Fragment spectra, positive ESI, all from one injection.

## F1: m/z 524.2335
[85.0289:4] <C4H5O2+>
[107.0494:5] <C7H7O+>
[163.0751:9] <C10H11O2+>
[167.0701:7] <C9H11O3+>
[185.0807:13] <C9H13O4+>
[195.1014:100] <C11H15O3+>
[196.1047:14]
Interpretation: Ion C22H38NO13+, likely [M+NH4]+ of C22H34O13; structure open. (p = 1.00). Observed at 1.9 min.

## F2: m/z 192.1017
[93.0703:2] <C7H9+ loss of C4H5NO2>
[105.0701:3] <C8H9+ loss of C3H5NO2>
[133.0647:3] <C9H9O+ loss of C2H5NO>
[133.1011:3] <C10H13+ loss of CHNO2>
[135.0803:11]
[150.0912:2] <C9H12NO+ loss of C2H2O>
[161.0595:5] <C10H9O2+ loss of CH5N>
[175.1116:2]
[179.0337:2]
[192.1016:100] <C11H14NO2+ (precursor)>
Interpretation: The ion is C11H14NO2+. (p = 0.99). Observed at 1.9 min.

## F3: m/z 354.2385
[96.0811:9] <C6H10N+>
[110.0603:8] <C6H8NO+>
[114.0915:100] <C6H12NO+>
[131.1179:9] <C6H15N2O+>
[178.1225:7] <C11H16NO+>
[206.1174:35] <C12H16NO2+>
[224.1279:26] <C12H18NO3+>
[227.1751:12] <C12H23N2O2+>
[336.2277:32] <C18H30N3O3+ loss of H2O>
[354.2383:44] <C18H32N3O4+ (precursor)>
Interpretation: The ion is C18H32N3O4+. (p = 0.99). Observed at 1.9 min.

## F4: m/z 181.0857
[93.0703:20] <C7H9+ loss of C3H4O3>
[95.0495:41] <C6H7O+ loss of C4H6O2>
[97.0652:15] <C6H9O+ loss of C4H4O2>
[99.0444:38] <C5H7O2+ loss of C5H6O>
[107.0857:15] <C8H11+ loss of C2H2O3>
[121.0649:15] <C8H9O+ loss of C2H4O2>
[123.0804:17]
[135.0803:50]
[163.0751:100] <C10H11O2+ loss of H2O>
[181.0856:61] <C10H13O3+ (precursor)>
Interpretation: The ion is C10H13O3+. (p = 1.00). Observed at 1.9 min.

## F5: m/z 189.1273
[105.0702:6] <C8H9+ loss of C5H8O>
[119.0856:11] <C9H11+ loss of C4H6O>
[145.1010:20] <C11H13+ loss of C2H4O>
[147.0802:5] <C10H11O+ loss of C3H6>
[147.1167:19] <C11H15+ loss of C2H2O>
[156.0932:24] <C12H12+•>
[159.1167:13] <C12H15+ loss of CH2O>
[171.1166:59] <C13H15+ loss of H2O>
[172.1199:9]
[189.1272:100] <C13H17O+ (precursor)>
Interpretation: The ion is C13H17O+. (p = 1.00). Observed at 1.9 min.

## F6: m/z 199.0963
[93.0703:25] <C7H9+>
[95.0495:89] <C6H7O+>
[97.0651:39] <C6H9O+>
[99.0444:32] <C5H7O2+>
[99.0808:22] <C6H11O+>
[111.0807:20] <C7H11O+ loss of C3H4O3>
[135.0804:39]
[139.0752:21] <C8H11O2+ loss of C2H4O2>
[163.0751:41] <C10H11O2+ loss of 2 H2O>
[181.0857:100] <C10H13O3+ loss of H2O>
Interpretation: Ion C10H15O4+, likely [M+H]+ of C10H14O4; structure open. (p = 0.84). Observed at 1.9 min.

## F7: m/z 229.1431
[93.0703:7] <C7H9+>
[95.0495:68] <C6H7O+>
[99.0444:100] <C5H7O2+>
[109.0650:26] <C7H9O+>
[133.1011:7] <C10H13+ loss of C2H8O4>
[135.0803:15]
[151.1116:16] <C10H15O+ loss of C2H6O3>
[153.0908:30] <C9H13O2+ loss of C3H8O2>
[169.1221:37] <C10H17O2+ loss of C2H4O2>
[211.1324:12] <C12H19O3+ loss of H2O>
Interpretation: Ion C12H21O4+, likely [M+H]+ of C12H20O4; structure open. (p = 0.96). Observed at 2.0 min.

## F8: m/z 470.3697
[96.0812:6] <C6H10N+>
[114.0915:28] <C6H12NO+>
[209.1646:11] <C12H21N2O+>
[227.1751:19] <C12H23N2O2+>
[244.2016:10] <C12H26N3O2+>
[322.2481:8] <C18H32N3O2+>
[340.2653:8]
[357.2856:15] <C18H37N4O3+>
[453.3556:7]
[470.3696:100] <C24H48N5O4+ (precursor)>
Interpretation: The ion is C24H48N5O4+. Likely class: Carboxylic acids and derivatives. (p = 0.99). Observed at 2.0 min.

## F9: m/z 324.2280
[98.0603:6] <C5H8NO+>
[114.0915:38] <C6H12NO+>
[131.1178:11] <C6H15N2O+>
[152.1068:59] <C9H14NO+>
[153.1102:7]
[176.1067:22]
[193.1333:7] <C11H17N2O+>
[194.1174:100] <C11H16NO2+>
[195.1207:14]
[324.2276:46] <C17H30N3O3+ (precursor)>
Interpretation: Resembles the [M+H]+ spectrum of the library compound (CC(=O)NCCCCNCc1ccco1, m/z 211.1441); the precursor differs by +C6H11NO. Ion C17H30N3O3+, neutral C17H29N3O3. Likely change: a leucine or isoleucine residue added. The formula is firmer than the structure. Observed at 2.0 min.

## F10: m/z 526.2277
[211.0750:100] <C14H11O2+>
[212.0784:17]
[225.0907:12] <C15H13O2+>
[251.1059:14] <C17H15O2+>
[253.0855:25] <C16H13O3+>
[275.1062:20] <C19H15O2+>
[293.1165:17]
[311.1271:48]
[312.1304:12]
[347.1486:10] <C19H23O6+>
Interpretation: Ion C25H36NO11+, likely [M+NH4]+ of C25H32O11; structure open. Likely class: Diarylheptanoids. (p = 0.94). Observed at 2.0 min.

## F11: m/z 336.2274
[112.0759:14] <C6H10NO+>
[114.0915:100] <C6H12NO+>
[190.1224:13] <C12H16NO+>
[208.1329:59] <C12H18NO2+>
[225.1595:18] <C12H21N2O2+>
[227.1751:56] <C12H23N2O2+>
[289.9460:13]
[307.9565:11]
[320.2325:14]
[336.2274:38] <C18H30N3O3+ (precursor)>
Interpretation: The ion is C18H30N3O3+. Another ion of the same compound would help confirm this. (p = 0.92). Observed at 2.0 min.

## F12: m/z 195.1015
[95.0496:38] <C6H7O+>
[100.0396:33]
[107.0494:94] <C7H7O+ loss of C4H8O2>
[107.0858:34] <C8H11+ loss of C3H4O3>
[135.0803:67]
[151.0386:34] <C8H7O3+ loss of C3H8>
[151.0752:31] <C9H11O2+ loss of C2H4O>
[163.0752:62] <C10H11O2+ loss of CH4O>
[167.0701:54] <C9H11O3+ loss of C2H4>
[195.1020:100] <C11H15O3+ (precursor)>
Interpretation: The ion is C11H15O3+. (p = 1.00). Observed at 2.0 min.
Possible structures for C11H14O3 [M+H]+ (probability): 0.15 2,6-Dimethoxy-4-(1-propenyl)phenol, CC=Cc1cc(OC)c(O)c(OC)c1; 0.85 other

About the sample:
Study organism: Bike
MS platform: Q Exactive
Preparation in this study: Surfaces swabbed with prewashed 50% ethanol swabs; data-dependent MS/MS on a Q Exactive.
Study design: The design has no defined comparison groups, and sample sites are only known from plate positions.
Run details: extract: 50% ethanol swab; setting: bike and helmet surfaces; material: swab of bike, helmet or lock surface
Data set: Wide MS Course Human Habitat Group 1
Accession: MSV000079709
